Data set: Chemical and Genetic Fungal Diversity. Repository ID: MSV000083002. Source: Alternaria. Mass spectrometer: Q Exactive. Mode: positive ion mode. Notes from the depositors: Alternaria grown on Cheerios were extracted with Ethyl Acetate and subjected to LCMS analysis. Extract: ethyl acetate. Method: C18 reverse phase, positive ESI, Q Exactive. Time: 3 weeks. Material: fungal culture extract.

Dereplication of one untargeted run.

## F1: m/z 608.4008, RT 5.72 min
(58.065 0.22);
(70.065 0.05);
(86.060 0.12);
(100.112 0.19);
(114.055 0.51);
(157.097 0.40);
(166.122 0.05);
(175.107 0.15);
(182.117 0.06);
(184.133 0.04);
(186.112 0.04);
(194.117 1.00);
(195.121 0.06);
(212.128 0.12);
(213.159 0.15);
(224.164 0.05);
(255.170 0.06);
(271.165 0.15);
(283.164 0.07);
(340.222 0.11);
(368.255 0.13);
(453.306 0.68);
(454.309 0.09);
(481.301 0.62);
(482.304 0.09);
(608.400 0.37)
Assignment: The ion is C31H54N5O7+. Likely class: Peptidomimetics. Confidence 1.00.
Peaks: 58.065 = C3H8N+ | 70.065 = C4H8N+ | 86.060 = C4H8NO+ | 100.112 = C6H14N+ | 114.055 = C5H8NO2+ | 157.097 = C7H13N2O2+ | 166.122 = C10H16NO+ | 175.107 = C7H15N2O3+ | 182.117 = C10H16NO2+ | 184.133 = C10H18NO2+ | 186.112 = C9H16NO3+ | 194.117 = C11H16NO2+ | 212.128 = C11H18NO3+ | 213.159 = C11H21N2O2+ | 224.164 = C13H22NO2+ | 255.170 = C13H23N2O3+ | 271.165 = C13H23N2O4+ | 283.164 = C14H23N2O4+ | 340.222 = C17H30N3O4+ | 368.255 = C19H34N3O4+ | 453.306 = C23H41N4O5+ | 481.301 = C24H41N4O6+ | 608.400 = C31H54N5O7+ precursor

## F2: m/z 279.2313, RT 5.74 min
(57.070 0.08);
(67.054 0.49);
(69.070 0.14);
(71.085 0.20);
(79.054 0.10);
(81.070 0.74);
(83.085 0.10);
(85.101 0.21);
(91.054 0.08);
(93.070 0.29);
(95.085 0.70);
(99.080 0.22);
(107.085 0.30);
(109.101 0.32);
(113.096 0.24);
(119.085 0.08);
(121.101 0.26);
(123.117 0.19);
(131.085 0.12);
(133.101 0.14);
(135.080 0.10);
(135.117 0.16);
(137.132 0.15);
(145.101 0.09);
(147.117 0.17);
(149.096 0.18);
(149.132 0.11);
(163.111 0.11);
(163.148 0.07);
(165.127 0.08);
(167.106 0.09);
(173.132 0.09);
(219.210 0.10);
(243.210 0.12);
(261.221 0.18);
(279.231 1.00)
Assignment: The ion is C18H31O2+. Likely class: Fatty Acyls. Confidence 1.00.
Peaks: 57.070 = C4H9+ | 67.054 = C5H7+ | 69.070 = C5H9+ | 71.085 = C5H11+ | 79.054 = C6H7+ | 81.070 = C6H9+ | 83.085 = C6H11+ | 85.101 = C6H13+ | 91.054 = C7H7+ | 93.070 = C7H9+ | 95.085 = C7H11+ | 99.080 = C6H11O+ | 107.085 = C8H11+ | 109.101 = C8H13+ | 113.096 = C7H13O+ | 119.085 = C9H11+ | 123.117 = C9H15+ | 131.085 = C10H11+ | 133.101 = C10H13+ | 135.080 = C9H11O+ | 135.117 = C10H15+ | 137.132 = C10H17+ | 145.101 = C11H13+ | 147.117 = C11H15+ | 149.096 = C10H13O+ | 149.132 = C11H17+ | 163.111 = C11H15O+ | 163.148 = C12H19+ | 165.127 = C11H17O+ | 167.106 = C10H15O2+ | 219.210 = C16H27+ (C2H4O2 lost) | 243.210 = C18H27+ (2 H2O lost) | 261.221 = C18H29O+ (H2O lost) | 279.231 = C18H31O2+ precursor

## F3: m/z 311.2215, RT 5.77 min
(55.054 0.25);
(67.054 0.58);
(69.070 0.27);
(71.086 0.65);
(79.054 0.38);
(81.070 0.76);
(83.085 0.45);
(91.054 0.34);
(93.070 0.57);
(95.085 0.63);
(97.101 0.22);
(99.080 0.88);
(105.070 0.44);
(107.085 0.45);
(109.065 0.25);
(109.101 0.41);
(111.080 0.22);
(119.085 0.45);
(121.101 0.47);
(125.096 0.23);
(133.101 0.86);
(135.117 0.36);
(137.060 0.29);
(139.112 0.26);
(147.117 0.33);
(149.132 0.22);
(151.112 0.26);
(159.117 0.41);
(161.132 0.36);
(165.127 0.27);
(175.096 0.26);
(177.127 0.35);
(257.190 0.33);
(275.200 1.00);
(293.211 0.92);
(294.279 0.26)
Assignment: The ion is C18H31O4+. Confidence 1.00.
Peaks: 55.054 = C4H7+ | 67.054 = C5H7+ | 69.070 = C5H9+ | 71.086 = C5H11+ | 79.054 = C6H7+ | 81.070 = C6H9+ | 83.085 = C6H11+ | 91.054 = C7H7+ | 93.070 = C7H9+ | 95.085 = C7H11+ | 97.101 = C7H13+ | 99.080 = C6H11O+ | 105.070 = C8H9+ | 107.085 = C8H11+ | 109.065 = C7H9O+ | 109.101 = C8H13+ | 111.080 = C7H11O+ | 119.085 = C9H11+ | 125.096 = C8H13O+ | 133.101 = C10H13+ | 135.117 = C10H15+ | 137.060 = C8H9O2+ | 139.112 = C9H15O+ | 147.117 = C11H15+ | 149.132 = C11H17+ | 151.112 = C10H15O+ | 159.117 = C12H15+ | 161.132 = C12H17+ | 165.127 = C11H17O+ | 175.096 = C8H15O4+ | 177.127 = C12H17O+ | 257.190 = C18H25O+ (3 H2O lost) | 275.200 = C18H27O2+ (2 H2O lost) | 293.211 = C18H29O3+ (H2O lost)

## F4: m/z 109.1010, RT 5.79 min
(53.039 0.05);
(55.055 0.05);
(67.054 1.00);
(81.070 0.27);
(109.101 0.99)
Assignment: The ion is C8H13+. Confidence 1.00.
Peaks: 53.039 = C4H5+ (C4H8 lost) | 55.055 = C4H7+ (C4H6 lost) | 67.054 = C5H7+ (C3H6 lost) | 81.070 = C6H9+ (C2H4 lost) | 109.101 = C8H13+ precursor

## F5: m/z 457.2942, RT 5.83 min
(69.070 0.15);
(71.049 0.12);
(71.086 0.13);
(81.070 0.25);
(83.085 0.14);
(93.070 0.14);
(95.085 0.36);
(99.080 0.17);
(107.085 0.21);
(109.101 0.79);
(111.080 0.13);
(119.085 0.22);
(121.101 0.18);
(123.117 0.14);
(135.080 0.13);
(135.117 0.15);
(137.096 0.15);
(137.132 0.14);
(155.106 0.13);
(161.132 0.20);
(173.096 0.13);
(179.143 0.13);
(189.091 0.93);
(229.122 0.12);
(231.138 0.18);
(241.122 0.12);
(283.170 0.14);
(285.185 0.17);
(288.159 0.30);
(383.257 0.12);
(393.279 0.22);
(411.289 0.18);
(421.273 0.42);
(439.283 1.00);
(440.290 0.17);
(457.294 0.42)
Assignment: The ion is C28H41O5+. Likely class: Steroids and steroid derivatives. Confidence 1.00.
Peaks: 69.070 = C5H9+ | 71.049 = C4H7O+ | 71.086 = C5H11+ | 81.070 = C6H9+ | 83.085 = C6H11+ | 93.070 = C7H9+ | 95.085 = C7H11+ | 99.080 = C6H11O+ | 107.085 = C8H11+ | 109.101 = C8H13+ | 111.080 = C7H11O+ | 119.085 = C9H11+ | 123.117 = C9H15+ | 135.080 = C9H11O+ | 135.117 = C10H15+ | 137.096 = C9H13O+ | 137.132 = C10H17+ | 155.106 = C9H15O2+ | 161.132 = C12H17+ | 173.096 = C12H13O+ | 179.143 = C12H19O+ | 189.091 = C12H13O2+ | 229.122 = C15H17O2+ | 231.138 = C15H19O2+ | 241.122 = C16H17O2+ | 283.170 = C19H23O2+ | 285.185 = C19H25O2+ | 383.257 = C25H35O3+ (C3H6O2 lost) | 393.279 = C27H37O2+ (CH2O2 + H2O lost) | 411.289 = C27H39O3+ (CH2O2 lost) | 421.273 = C28H37O3+ (2 H2O lost) | 439.283 = C28H39O4+ (H2O lost) | 457.294 = C28H41O5+ precursor

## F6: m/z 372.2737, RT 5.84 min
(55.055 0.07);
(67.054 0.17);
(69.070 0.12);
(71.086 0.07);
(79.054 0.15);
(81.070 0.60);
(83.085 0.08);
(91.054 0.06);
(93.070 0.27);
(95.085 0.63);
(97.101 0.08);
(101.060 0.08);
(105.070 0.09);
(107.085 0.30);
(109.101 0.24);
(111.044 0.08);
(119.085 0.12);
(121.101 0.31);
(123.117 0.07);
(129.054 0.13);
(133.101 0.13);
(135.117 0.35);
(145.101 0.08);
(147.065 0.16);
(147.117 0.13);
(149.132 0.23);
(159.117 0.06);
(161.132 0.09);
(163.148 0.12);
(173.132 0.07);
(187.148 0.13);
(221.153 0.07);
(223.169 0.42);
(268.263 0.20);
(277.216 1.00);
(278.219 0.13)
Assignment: The ion is C20H38NO5+. Confidence 0.99.
Peaks: 55.055 = C4H7+ | 67.054 = C5H7+ | 69.070 = C5H9+ | 71.086 = C5H11+ | 79.054 = C6H7+ | 81.070 = C6H9+ | 83.085 = C6H11+ | 91.054 = C7H7+ | 93.070 = C7H9+ | 95.085 = C7H11+ | 97.101 = C7H13+ | 101.060 = C5H9O2+ | 105.070 = C8H9+ | 107.085 = C8H11+ | 109.101 = C8H13+ | 111.044 = C6H7O2+ | 119.085 = C9H11+ | 123.117 = C9H15+ | 129.054 = C6H9O3+ | 133.101 = C10H13+ | 135.117 = C10H15+ | 145.101 = C11H13+ | 147.065 = C6H11O4+ | 147.117 = C11H15+ | 149.132 = C11H17+ | 159.117 = C12H15+ | 161.132 = C12H17+ | 163.148 = C12H19+ | 173.132 = C13H17+ | 187.148 = C14H19+ | 223.169 = C14H23O2+ | 268.263 = C17H34NO+ | 277.216 = C18H29O2+ (C2H9NO3 lost)

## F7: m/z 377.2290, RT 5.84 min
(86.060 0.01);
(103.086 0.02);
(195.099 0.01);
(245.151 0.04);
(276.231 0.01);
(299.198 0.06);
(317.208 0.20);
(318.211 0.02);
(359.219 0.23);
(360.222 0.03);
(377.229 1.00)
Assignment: Ion C20H34NaO5+, likely [M+Na]+ of C20H34O5; structure open. Confidence 0.96.
Peaks: 195.099 = C9H16NaO3+ | 245.151 = C14H22NaO2+ | 299.198 = C18H28NaO2+ (C2H6O3 lost) | 317.208 = C18H30NaO3+ (C2H4O2 lost) | 359.219 = C20H32NaO4+ (H2O lost) | 377.229 = C20H34NaO5+ precursor

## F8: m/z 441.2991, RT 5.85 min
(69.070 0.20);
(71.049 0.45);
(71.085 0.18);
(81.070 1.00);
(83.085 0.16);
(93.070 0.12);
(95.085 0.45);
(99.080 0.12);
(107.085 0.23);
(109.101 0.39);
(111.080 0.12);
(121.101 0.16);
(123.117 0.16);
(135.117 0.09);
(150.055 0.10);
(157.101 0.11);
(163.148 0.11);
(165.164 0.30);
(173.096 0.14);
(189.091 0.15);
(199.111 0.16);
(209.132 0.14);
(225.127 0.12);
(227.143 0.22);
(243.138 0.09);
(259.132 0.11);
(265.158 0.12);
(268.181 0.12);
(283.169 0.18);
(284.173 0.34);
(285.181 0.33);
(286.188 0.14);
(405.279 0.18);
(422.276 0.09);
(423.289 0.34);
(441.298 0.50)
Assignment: The ion is C28H41O4+. Confidence 0.94.
Peaks: 69.070 = C5H9+ | 71.049 = C4H7O+ | 71.085 = C5H11+ | 81.070 = C6H9+ | 83.085 = C6H11+ | 93.070 = C7H9+ | 95.085 = C7H11+ | 99.080 = C6H11O+ | 107.085 = C8H11+ | 109.101 = C8H13+ | 111.080 = C7H11O+ | 123.117 = C9H15+ | 135.117 = C10H15+ | 157.101 = C12H13+ | 163.148 = C12H19+ | 165.164 = C12H21+ | 173.096 = C12H13O+ | 189.091 = C12H13O2+ | 199.111 = C14H15O+ | 209.132 = C16H17+ | 225.127 = C16H17O+ | 227.143 = C16H19O+ | 243.138 = C16H19O2+ | 259.132 = C16H19O3+ | 265.158 = C19H21O+ | 283.169 = C19H23O2+ | 405.279 = C28H37O2+ (2 H2O lost) | 423.289 = C28H39O3+ (H2O lost) | 441.298 = C28H41O4+ precursor

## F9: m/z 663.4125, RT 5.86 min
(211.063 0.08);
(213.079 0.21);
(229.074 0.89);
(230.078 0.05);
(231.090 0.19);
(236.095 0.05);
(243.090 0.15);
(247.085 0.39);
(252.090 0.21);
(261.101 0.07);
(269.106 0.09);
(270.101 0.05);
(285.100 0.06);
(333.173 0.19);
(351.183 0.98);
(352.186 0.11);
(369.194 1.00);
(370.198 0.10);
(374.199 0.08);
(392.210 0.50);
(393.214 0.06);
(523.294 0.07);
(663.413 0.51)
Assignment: Unknown.

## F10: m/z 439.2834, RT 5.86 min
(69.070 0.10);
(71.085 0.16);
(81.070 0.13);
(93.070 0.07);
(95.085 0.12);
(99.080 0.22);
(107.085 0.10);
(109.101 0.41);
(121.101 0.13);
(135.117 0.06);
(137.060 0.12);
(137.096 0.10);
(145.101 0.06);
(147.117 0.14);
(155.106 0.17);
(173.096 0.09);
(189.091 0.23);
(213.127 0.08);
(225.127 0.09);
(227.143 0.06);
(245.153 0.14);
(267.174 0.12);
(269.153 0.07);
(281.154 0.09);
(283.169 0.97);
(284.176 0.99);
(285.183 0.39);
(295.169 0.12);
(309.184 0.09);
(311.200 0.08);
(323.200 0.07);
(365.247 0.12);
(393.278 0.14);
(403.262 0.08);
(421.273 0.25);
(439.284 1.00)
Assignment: The ion is C28H39O4+. Confidence 0.99.
Peaks: 69.070 = C5H9+ | 71.085 = C5H11+ | 81.070 = C6H9+ | 93.070 = C7H9+ | 95.085 = C7H11+ | 99.080 = C6H11O+ | 107.085 = C8H11+ | 109.101 = C8H13+ | 135.117 = C10H15+ | 137.060 = C8H9O2+ | 137.096 = C9H13O+ | 145.101 = C11H13+ | 147.117 = C11H15+ | 155.106 = C9H15O2+ | 173.096 = C12H13O+ | 189.091 = C12H13O2+ | 213.127 = C15H17O+ | 225.127 = C16H17O+ | 227.143 = C16H19O+ | 245.153 = C16H21O2+ | 267.174 = C19H23O+ | 269.153 = C18H21O2+ | 281.154 = C19H21O2+ | 283.169 = C19H23O2+ | 284.176 = C19H24O2+• | 295.169 = C20H23O2+ | 309.184 = C21H25O2+ | 311.200 = C21H27O2+ | 323.200 = C22H27O2+ | 365.247 = C25H33O2+ (C3H6O2 lost) | 393.278 = C27H37O2+ (CH2O2 lost) | 403.262 = C28H35O2+ (2 H2O lost) | 421.273 = C28H37O3+ (H2O lost) | 439.284 = C28H39O4+ precursor

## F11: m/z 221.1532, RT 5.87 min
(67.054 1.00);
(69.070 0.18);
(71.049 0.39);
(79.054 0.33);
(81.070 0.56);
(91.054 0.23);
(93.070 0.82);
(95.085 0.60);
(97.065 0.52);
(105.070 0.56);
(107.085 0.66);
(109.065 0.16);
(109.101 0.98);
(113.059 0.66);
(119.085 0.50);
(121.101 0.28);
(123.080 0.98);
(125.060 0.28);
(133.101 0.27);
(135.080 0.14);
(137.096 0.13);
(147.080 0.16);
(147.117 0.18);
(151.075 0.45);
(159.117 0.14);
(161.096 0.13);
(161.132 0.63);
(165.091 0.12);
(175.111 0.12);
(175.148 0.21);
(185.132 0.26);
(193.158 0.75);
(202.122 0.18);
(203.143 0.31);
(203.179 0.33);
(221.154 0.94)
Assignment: The ion is C14H21O2+. Confidence 1.00.
Peaks: 67.054 = C5H7+ | 69.070 = C5H9+ | 71.049 = C4H7O+ | 79.054 = C6H7+ | 81.070 = C6H9+ | 91.054 = C7H7+ | 93.070 = C7H9+ | 95.085 = C7H11+ | 97.065 = C6H9O+ | 105.070 = C8H9+ | 107.085 = C8H11+ | 109.065 = C7H9O+ | 109.101 = C8H13+ | 113.059 = C6H9O2+ | 119.085 = C9H11+ | 123.080 = C8H11O+ (C6H10O lost) | 125.060 = C7H9O2+ (C7H12 lost) | 133.101 = C10H13+ (C4H8O2 lost) | 135.080 = C9H11O+ (C5H10O lost) | 137.096 = C9H13O+ (C5H8O lost) | 147.080 = C10H11O+ (C4H10O lost) | 147.117 = C11H15+ (C3H6O2 lost) | 151.075 = C9H11O2+ (C5H10 lost) | 159.117 = C12H15+ (C2H6O2 lost) | 161.096 = C11H13O+ (C3H8O lost) | 161.132 = C12H17+ (C2H4O2 lost) | 165.091 = C10H13O2+ (C4H8 lost) | 175.111 = C12H15O+ (C2H6O lost) | 175.148 = C13H19+ (CH2O2 lost) | 185.132 = C14H17+ (2 H2O lost) | 193.158 = C13H21O+ (CO lost) | 203.143 = C14H19O+ (H2O lost) | 221.154 = C14H21O2+ precursor

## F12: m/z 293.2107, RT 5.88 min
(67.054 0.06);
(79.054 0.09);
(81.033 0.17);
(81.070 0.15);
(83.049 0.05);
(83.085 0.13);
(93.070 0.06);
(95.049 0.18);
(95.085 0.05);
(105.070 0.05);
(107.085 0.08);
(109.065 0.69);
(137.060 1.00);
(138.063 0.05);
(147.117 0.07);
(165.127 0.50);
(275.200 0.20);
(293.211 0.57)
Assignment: The ion is C18H29O3+. Confidence 0.99.
Peaks: 67.054 = C5H7+ | 79.054 = C6H7+ | 81.033 = C5H5O+ | 81.070 = C6H9+ | 83.049 = C5H7O+ | 83.085 = C6H11+ | 93.070 = C7H9+ | 95.049 = C6H7O+ | 95.085 = C7H11+ | 105.070 = C8H9+ | 107.085 = C8H11+ | 109.065 = C7H9O+ | 137.060 = C8H9O2+ | 147.117 = C11H15+ | 165.127 = C11H17O+ | 275.200 = C18H27O2+ (H2O lost) | 293.211 = C18H29O3+ precursor

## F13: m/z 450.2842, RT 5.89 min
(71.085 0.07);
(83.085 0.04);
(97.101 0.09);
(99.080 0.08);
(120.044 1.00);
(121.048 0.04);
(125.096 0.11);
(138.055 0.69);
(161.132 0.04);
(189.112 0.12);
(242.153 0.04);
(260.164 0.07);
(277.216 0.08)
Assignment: Ion C25H40NO6+, likely [M+H]+ of C25H39NO6; structure open. Confidence 0.95.
Peaks: 71.085 = C5H11+ | 83.085 = C6H11+ | 97.101 = C7H13+ | 99.080 = C6H11O+ | 120.044 = C7H6NO+ | 125.096 = C8H13O+ | 138.055 = C7H8NO2+ | 161.132 = C12H17+ | 189.112 = C9H17O4+ | 242.153 = C16H20NO+ | 260.164 = C16H22NO2+ | 277.216 = C18H29O2+

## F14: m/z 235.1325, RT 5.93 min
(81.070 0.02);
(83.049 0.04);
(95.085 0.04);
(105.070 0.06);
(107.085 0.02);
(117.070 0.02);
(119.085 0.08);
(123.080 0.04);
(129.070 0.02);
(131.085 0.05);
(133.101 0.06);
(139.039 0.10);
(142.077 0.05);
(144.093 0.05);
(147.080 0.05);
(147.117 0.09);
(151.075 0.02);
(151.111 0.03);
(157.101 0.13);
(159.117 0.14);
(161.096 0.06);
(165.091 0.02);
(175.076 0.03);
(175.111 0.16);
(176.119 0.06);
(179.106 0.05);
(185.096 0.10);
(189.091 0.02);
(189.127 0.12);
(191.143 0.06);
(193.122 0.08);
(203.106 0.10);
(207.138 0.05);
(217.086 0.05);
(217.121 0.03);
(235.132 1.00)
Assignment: The ion is C14H19O3+. Likely class: Pyrans. Confidence 1.00.
Peaks: 81.070 = C6H9+ | 83.049 = C5H7O+ | 95.085 = C7H11+ | 105.070 = C8H9+ | 107.085 = C8H11+ | 117.070 = C9H9+ | 119.085 = C9H11+ | 123.080 = C8H11O+ | 129.070 = C10H9+ | 131.085 = C10H11+ | 133.101 = C10H13+ | 139.039 = C7H7O3+ (C7H12 lost) | 142.077 = C11H10+• | 144.093 = C11H12+• | 147.080 = C10H11O+ (C4H8O2 lost) | 147.117 = C11H15+ (C3H4O3 lost) | 151.075 = C9H11O2+ (C5H8O lost) | 151.111 = C10H15O+ (C4H4O2 lost) | 157.101 = C12H13+ (C2H6O3 lost) | 159.117 = C12H15+ (C2H4O3 lost) | 161.096 = C11H13O+ (C3H6O2 lost) | 165.091 = C10H13O2+ (C4H6O lost) | 175.076 = C11H11O2+ (C3H8O lost) | 175.111 = C12H15O+ (C2H4O2 lost) | 176.119 = C12H16O+• | 179.106 = C11H15O2+ (C3H4O lost) | 185.096 = C13H13O+ (CH6O2 lost) | 189.091 = C12H13O2+ (C2H6O lost) | 189.127 = C13H17O+ (CH2O2 lost) | 191.143 = C13H19O+ (CO2 lost) | 193.122 = C12H17O2+ (C2H2O lost) | 203.106 = C13H15O2+ (CH4O lost) | 207.138 = C13H19O2+ (CO lost) | 217.121 = C14H17O2+ (H2O lost) | 235.132 = C14H19O3+ precursor

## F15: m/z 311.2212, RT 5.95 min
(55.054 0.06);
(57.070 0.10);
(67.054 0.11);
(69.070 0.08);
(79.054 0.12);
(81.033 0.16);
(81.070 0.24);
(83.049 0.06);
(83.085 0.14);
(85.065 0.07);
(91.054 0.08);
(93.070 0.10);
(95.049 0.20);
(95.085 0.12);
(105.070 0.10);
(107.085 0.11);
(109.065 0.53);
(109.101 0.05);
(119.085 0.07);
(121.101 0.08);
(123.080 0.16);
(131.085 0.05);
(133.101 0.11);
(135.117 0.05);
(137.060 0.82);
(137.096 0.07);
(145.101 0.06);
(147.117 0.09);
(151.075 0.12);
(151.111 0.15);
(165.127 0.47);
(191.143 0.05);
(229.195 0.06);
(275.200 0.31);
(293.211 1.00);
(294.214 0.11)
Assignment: The ion is C18H31O4+. Confidence 1.00.
Peaks: 55.054 = C4H7+ | 57.070 = C4H9+ | 67.054 = C5H7+ | 69.070 = C5H9+ | 79.054 = C6H7+ | 81.033 = C5H5O+ | 81.070 = C6H9+ | 83.049 = C5H7O+ | 83.085 = C6H11+ | 85.065 = C5H9O+ | 91.054 = C7H7+ | 93.070 = C7H9+ | 95.049 = C6H7O+ | 95.085 = C7H11+ | 105.070 = C8H9+ | 107.085 = C8H11+ | 109.065 = C7H9O+ | 109.101 = C8H13+ | 119.085 = C9H11+ | 123.080 = C8H11O+ | 131.085 = C10H11+ | 133.101 = C10H13+ | 135.117 = C10H15+ | 137.060 = C8H9O2+ | 137.096 = C9H13O+ | 145.101 = C11H13+ | 147.117 = C11H15+ | 151.075 = C9H11O2+ | 151.111 = C10H15O+ | 165.127 = C11H17O+ | 191.143 = C13H19O+ | 229.195 = C17H25+ (CH6O4 lost) | 275.200 = C18H27O2+ (2 H2O lost) | 293.211 = C18H29O3+ (H2O lost)

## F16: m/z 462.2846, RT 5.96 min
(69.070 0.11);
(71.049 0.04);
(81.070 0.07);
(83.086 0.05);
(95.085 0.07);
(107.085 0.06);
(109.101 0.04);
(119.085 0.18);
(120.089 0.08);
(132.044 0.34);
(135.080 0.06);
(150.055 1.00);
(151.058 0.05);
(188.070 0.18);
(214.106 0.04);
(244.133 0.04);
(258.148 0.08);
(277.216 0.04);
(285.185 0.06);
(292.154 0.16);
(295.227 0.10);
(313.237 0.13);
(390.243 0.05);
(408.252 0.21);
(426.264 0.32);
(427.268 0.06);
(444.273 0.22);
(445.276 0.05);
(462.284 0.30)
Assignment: The ion is C26H40NO6+. Confidence 0.99.
Peaks: 69.070 = C5H9+ | 71.049 = C4H7O+ | 81.070 = C6H9+ | 83.086 = C6H11+ | 95.085 = C7H11+ | 107.085 = C8H11+ | 109.101 = C8H13+ | 119.085 = C9H11+ | 132.044 = C8H6NO+ | 135.080 = C9H11O+ | 150.055 = C8H8NO2+ | 188.070 = C11H10NO2+ | 244.133 = C15H18NO2+ | 258.148 = C16H20NO2+ | 277.216 = C18H29O2+ | 285.185 = C19H25O2+ | 292.154 = C16H22NO4+ | 295.227 = C18H31O3+ | 313.237 = C18H33O4+ | 390.243 = C26H32NO2+ (H8O4 lost) | 408.252 = C26H34NO3+ (3 H2O lost) | 426.264 = C26H36NO4+ (2 H2O lost) | 444.273 = C26H38NO5+ (H2O lost) | 462.284 = C26H40NO6+ precursor

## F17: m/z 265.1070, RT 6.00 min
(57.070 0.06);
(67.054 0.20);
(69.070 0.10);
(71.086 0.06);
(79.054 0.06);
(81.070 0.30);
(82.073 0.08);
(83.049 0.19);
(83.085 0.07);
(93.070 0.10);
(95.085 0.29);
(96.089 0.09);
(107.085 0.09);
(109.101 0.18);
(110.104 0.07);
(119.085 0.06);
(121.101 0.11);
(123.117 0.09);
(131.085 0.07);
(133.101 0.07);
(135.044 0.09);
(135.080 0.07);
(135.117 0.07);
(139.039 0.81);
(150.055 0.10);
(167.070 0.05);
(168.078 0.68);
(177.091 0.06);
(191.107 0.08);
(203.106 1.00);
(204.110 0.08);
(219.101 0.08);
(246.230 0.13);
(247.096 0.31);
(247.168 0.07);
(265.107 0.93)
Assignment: The ion is C14H17O5+. Confidence 1.00.
Peaks: 57.070 = C4H9+ | 67.054 = C5H7+ | 69.070 = C5H9+ | 71.086 = C5H11+ | 79.054 = C6H7+ | 81.070 = C6H9+ | 83.049 = C5H7O+ | 83.085 = C6H11+ | 93.070 = C7H9+ | 95.085 = C7H11+ | 107.085 = C8H11+ | 109.101 = C8H13+ | 119.085 = C9H11+ | 131.085 = C10H11+ | 133.101 = C10H13+ | 135.044 = C8H7O2+ | 135.080 = C9H11O+ | 135.117 = C10H15+ | 139.039 = C7H7O3+ | 167.070 = C9H11O3+ (C5H6O2 lost) | 168.078 = C9H12O3+• | 177.091 = C11H13O2+ (C3H4O3 lost) | 191.107 = C12H15O2+ (C2H2O3 lost) | 203.106 = C13H15O2+ (CH2O3 lost) | 219.101 = C13H15O3+ (CH2O2 lost) | 247.096 = C14H15O4+ (H2O lost) | 265.107 = C14H17O5+ precursor

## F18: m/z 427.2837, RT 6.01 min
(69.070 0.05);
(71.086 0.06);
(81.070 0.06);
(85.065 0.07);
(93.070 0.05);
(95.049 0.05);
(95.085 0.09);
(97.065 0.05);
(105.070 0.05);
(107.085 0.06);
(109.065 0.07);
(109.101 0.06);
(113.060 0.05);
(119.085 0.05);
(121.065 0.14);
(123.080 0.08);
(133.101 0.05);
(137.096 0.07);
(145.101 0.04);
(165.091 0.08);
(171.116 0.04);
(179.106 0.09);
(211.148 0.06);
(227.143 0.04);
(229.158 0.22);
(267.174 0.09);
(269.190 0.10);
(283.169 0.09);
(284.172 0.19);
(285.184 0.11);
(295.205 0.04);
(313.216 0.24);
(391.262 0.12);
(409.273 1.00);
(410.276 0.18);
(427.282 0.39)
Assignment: The ion is C27H39O4+. Confidence 1.00.
Peaks: 69.070 = C5H9+ | 71.086 = C5H11+ | 81.070 = C6H9+ | 85.065 = C5H9O+ | 93.070 = C7H9+ | 95.049 = C6H7O+ | 95.085 = C7H11+ | 97.065 = C6H9O+ | 105.070 = C8H9+ | 107.085 = C8H11+ | 109.065 = C7H9O+ | 109.101 = C8H13+ | 113.060 = C6H9O2+ | 119.085 = C9H11+ | 121.065 = C8H9O+ | 123.080 = C8H11O+ | 133.101 = C10H13+ | 137.096 = C9H13O+ | 145.101 = C11H13+ | 165.091 = C10H13O2+ | 171.116 = C13H15+ | 179.106 = C11H15O2+ | 211.148 = C16H19+ | 227.143 = C16H19O+ | 229.158 = C16H21O+ | 267.174 = C19H23O+ | 269.190 = C19H25O+ | 283.169 = C19H23O2+ | 285.184 = C19H25O2+ | 295.205 = C21H27O+ | 313.216 = C21H29O2+ | 391.262 = C27H35O2+ (2 H2O lost) | 409.273 = C27H37O3+ (H2O lost) | 427.282 = C27H39O4+ precursor
